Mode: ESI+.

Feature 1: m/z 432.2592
201.1121:999[C10H17O4+] 129.0546:702 111.0441:636[C6H7O2+] 147.0652:392 415.2328:276[C21H35O8+] 101.0598:272[C5H9O2+] 215.1279:190[C11H19O4+] 183.1017:185[C10H15O3+] 329.1603:152[C16H25O7+] 291.1956:149[C18H27O3+] 273.1855:107[C18H25O2+] 109.0649:104[C7H9O+] 305.2113:99[C19H29O3+] 81.0700:80[C6H9+] 123.0805:72[C8H11O+] 83.0493:58[C5H7O+] 107.0855:49[C8H11+] 197.1172:49[C11H17O3+] 311.1522:47 269.1747:44[C15H25O4+] 145.1011:40 327.1723:35
Annotation: C21H38NO8+; most likely C21H34O8 as [M+NH4]+. No structure assigned. (p = 0.97). It comes off at 599 s.

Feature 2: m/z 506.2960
143.1068:999[C8H15O2+] 201.1122:432[C10H17O4+] 111.0441:328[C6H7O2+] 129.0546:305 288.1960:170 101.0598:141[C5H9O2+] 183.1016:133[C10H15O3+] 147.0652:114 401.2173:101[C20H33O8+] 289.1647:95[C14H25O6+] 89.0598:74[C4H9O2+] 343.2116:73[C18H31O6+] 260.2009:69[C17H26NO+] 246.1491:61[C15H20NO2+] 83.0492:34 371.2067:31 329.1598:31 488.3009:29 178.1590:20 218.1542:19 171.1018:18 361.2222:18
Annotation: C24H44NO10+; most likely C24H40O10 as [M+NH4]+. No structure assigned. Likely class: Carboxylic acids and derivatives. (p = 0.98). It comes off at 591 s.

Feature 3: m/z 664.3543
101.0598:999[C5H9O2+] 201.1122:812[C10H17O4+] 111.0441:723[C6H7O2+] 129.0546:630 183.1017:349[C10H15O3+] 215.1280:303[C11H19O4+] 147.0652:274 247.1177:264[C11H19O6+] 301.1648:186[C15H25O6+] 161.0810:186[C7H13O4+] 143.0703:184[C7H11O3+] 401.2171:145[C20H33O8+] 329.1596:99[C16H25O7+] 83.0493:83[C5H7O+] 229.1071:71[C11H17O5+] 115.0754:68[C6H11O2+] 447.2227:52[C21H35O10+] 255.1590:48[C14H23O4+] 361.1860:47[C17H29O8+] 311.1495:40[C16H23O6+] 319.1751:30 383.2072:30
Annotation: C31H54NO14+; most likely C31H50O14 as [M+NH4]+. No structure assigned. Likely class: Carboxylic acids and derivatives. (p = 0.98). It comes off at 594 s.

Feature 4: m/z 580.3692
201.1121:999[C10H17O4+] 111.0441:809[C6H7O2+] 129.0546:652 173.0809:512[C8H13O4+] 373.1859:436 155.0703:379[C8H11O3+] 101.0597:311[C5H9O2+] 417.2120:299 183.1016:275[C10H15O3+] 163.1329:223[C8H19O3+] 147.0652:220 89.0598:195[C4H9O2+] 217.1072:170[C10H17O5+] 145.1223:130[C8H17O2+] 401.2173:97 473.2750:95 83.0492:90[C5H7O+] 255.1590:87[C14H23O4+] 273.1696:74[C14H25O5+] 329.1595:69 107.0704:55[C4H11O3+] 227.1280:53[C12H19O4+]
Annotation: C28H54NO11+; most likely C28H50O11 as [M+NH4]+. No structure assigned. Likely class: Carboxylic acids and derivatives. (p = 0.99). It comes off at 599 s.

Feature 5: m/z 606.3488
201.1123:999[C10H17O4+] 111.0441:823[C6H7O2+] 129.0547:727 215.1281:584[C11H19O4+] 139.0755:568[C8H11O2+] 143.0704:507[C7H11O3+] 161.0811:496[C7H13O4+] 147.0652:404 109.0649:359[C7H9O+] 95.0492:354[C6H7O+] 183.1019:284[C10H15O3+] 401.2175:269[C20H33O8+] 101.0599:251[C5H9O2+] 111.0805:180[C7H11O+] 329.1596:177[C16H25O7+] 115.0756:176[C6H11O2+] 99.0441:171[C5H7O2+] 227.1276:171[C12H19O4+] 361.1855:151[C17H29O8+] 291.1969:151 340.3005:148 153.0911:143[C9H13O2+]
Annotation: C29H52NO12+; most likely C29H48O12 as [M+NH4]+. No structure assigned. Likely class: Carboxylic acids and derivatives. (p = 0.95). It comes off at 592 s.

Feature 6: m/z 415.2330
201.1122:999[C10H17O4+] 129.0546:889 111.0441:852[C6H7O2+] 147.0652:522 101.0598:470[C5H9O2+] 183.1017:205[C10H15O3+] 215.1279:125[C11H19O4+] 83.0493:102[C5H7O+] 109.0649:58[C7H9O+] 329.1601:46[C16H25O7+] 197.1169:45[C11H17O3+] 291.1958:42[C18H27O3+] 269.1748:39 273.1852:29 81.0700:28 311.1490:27 179.1068:26 133.1013:24 305.2111:22 119.0856:19 107.0854:19 415.2371:18[C21H35O8+ (precursor)]
Annotation: Ion formula C21H35O8+; adduct and structure open. (p = 0.92) Co-elutes with scan 1, which gives this ion as a fragment: possibly formed in the source. It comes off at 597 s.

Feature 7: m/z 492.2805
115.0754:999[C6H11O2+] 215.1279:507[C11H19O4+] 111.0441:330[C6H7O2+] 143.0703:259[C7H11O3+] 161.0809:193[C7H13O4+] 129.0546:159 183.1016:105[C10H15O3+] 315.1803:69[C16H27O6+] 261.1333:67[C12H21O6+] 113.0961:57[C7H13O+] 203.1278:53[C10H19O4+] 201.1121:46[C10H17O4+] 83.0493:46[C5H7O+] 101.0597:35 147.0652:30 97.0648:25 114.0995:23 257.1748:22 401.2173:19 153.0911:19 125.0961:18 361.1855:15
Annotation: C23H42NO10+; most likely C23H38O10 as [M+NH4]+. No structure assigned. Likely class: Carboxylic acids and derivatives. (p = 0.99). It comes off at 598 s.

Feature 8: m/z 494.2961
215.1280:999[C11H19O4+] 143.0703:589[C7H11O3+] 111.0441:462[C6H7O2+] 161.0809:322[C7H13O4+] 115.0754:183[C6H11O2+] 129.0546:130 183.1017:127[C10H15O3+] 83.0493:55[C5H7O+] 361.1861:52[C17H29O8+] 97.0648:40 325.1652:24 233.1382:20 343.1754:16 101.0597:14
Annotation: C23H44NO10+; most likely C23H40O10 as [M+NH4]+. No structure assigned. (p = 0.99). It comes off at 599 s.

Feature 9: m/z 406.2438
111.0441:999[C6H7O2+] 215.1280:848[C11H19O4+] 157.0860:609[C8H13O3+] 229.1436:580[C12H21O4+] 143.0703:506[C7H11O3+] 161.0809:304[C7H13O4+] 129.0546:281 129.0910:198[C7H13O2+] 115.0754:196[C6H11O2+] 83.0493:179[C5H7O+] 183.1016:158[C10H15O3+] 101.0597:138[C5H9O2+] 175.0965:124[C8H15O4+] 97.0649:47[C6H9O+] 361.1857:38 111.0803:36 375.2015:32 139.1119:32 147.0652:19 325.1649:16 247.1542:15 233.1386:13
Annotation: C19H36NO8+; most likely C19H32O8 as [M+NH4]+. No structure assigned. (p = 1.00). It comes off at 593 s.

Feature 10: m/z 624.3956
131.1068:999[C7H15O2+] 201.1123:981[C10H17O4+] 111.0442:914[C6H7O2+] 129.0547:735 387.2017:648 99.0442:438[C5H7O2+] 147.0653:381 459.2592:340 101.0597:321[C5H9O2+] 183.1018:277[C10H15O3+] 173.0810:169[C8H13O4+] 285.0098:159[C7H9O12+] 401.2176:155 187.0965:141[C9H15O4+] 155.0705:137[C8H11O3+] 373.1863:132 83.0494:118[C5H7O+] 169.0860:116[C9H13O3+] 100.0475:111 329.1598:106[C16H25O7+] 89.0598:105[C4H9O2+] 189.1489:85[C10H21O3+]
Annotation: C30H58NO12+; most likely C30H54O12 as [M+NH4]+. No structure assigned. Likely class: Carboxylic acids and derivatives. (p = 0.95). It comes off at 594 s.

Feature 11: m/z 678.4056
115.0755:999[C6H11O2+] 201.1123:735[C10H17O4+] 111.0442:627[C6H7O2+] 129.0547:489 183.1017:292[C10H15O3+] 215.1281:257[C11H19O4+] 143.0704:195[C7H11O3+] 401.2175:189[C20H33O8+] 101.0598:177[C5H9O2+] 161.0810:141[C7H13O4+] 147.0653:135 261.1335:128[C12H21O6+] 329.1597:92[C16H25O7+] 315.1804:83[C16H27O6+] 361.1856:68[C17H29O8+] 255.1595:56[C14H23O4+] 83.0493:56[C5H7O+] 311.1493:43[C16H23O6+] 383.2057:33 678.4052:30[C33H60NO13+ (precursor)] 461.2380:30 415.2321:27
Annotation: C33H60NO13+; most likely C33H56O13 as [M+NH4]+. No structure assigned. (p = 0.90). It comes off at 596 s.

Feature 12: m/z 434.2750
153.0912:999[C9H13O2+] 161.0810:695[C7H13O4+] 143.0704:517[C7H11O3+] 111.0442:462[C6H7O2+] 85.0650:446[C5H9O+] 215.1280:326[C11H19O4+] 135.0806:298[C9H11O+] 107.0856:281[C8H11+] 93.0700:269[C7H9+] 129.0547:260 127.1119:186[C8H15O+] 115.0755:165[C6H11O2+] 109.0649:147[C7H9O+] 170.1176:103[C9H16NO2+] 101.0598:99[C5H9O2+] 111.0807:93[C7H11O+] 147.0655:85 201.1122:80[C10H17O4+] 97.0649:75[C6H9O+] 171.1019:75[C9H15O3+] 233.1380:73[C11H21O5+] 81.0701:72[C6H9+]
Annotation: C21H40NO8+; most likely C21H36O8 as [M+NH4]+. No structure assigned. (p = 0.99). It comes off at 592 s.

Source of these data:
Source given for the study: environmental samples
Mass spectrometer: Q Exactive
Study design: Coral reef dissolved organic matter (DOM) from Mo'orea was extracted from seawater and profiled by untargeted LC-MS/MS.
Method: Q Exactive LC-MS/MS, PPL extract
Material: seawater DOM (PPL extract)
Setting: coral reef, Mo'orea
Title: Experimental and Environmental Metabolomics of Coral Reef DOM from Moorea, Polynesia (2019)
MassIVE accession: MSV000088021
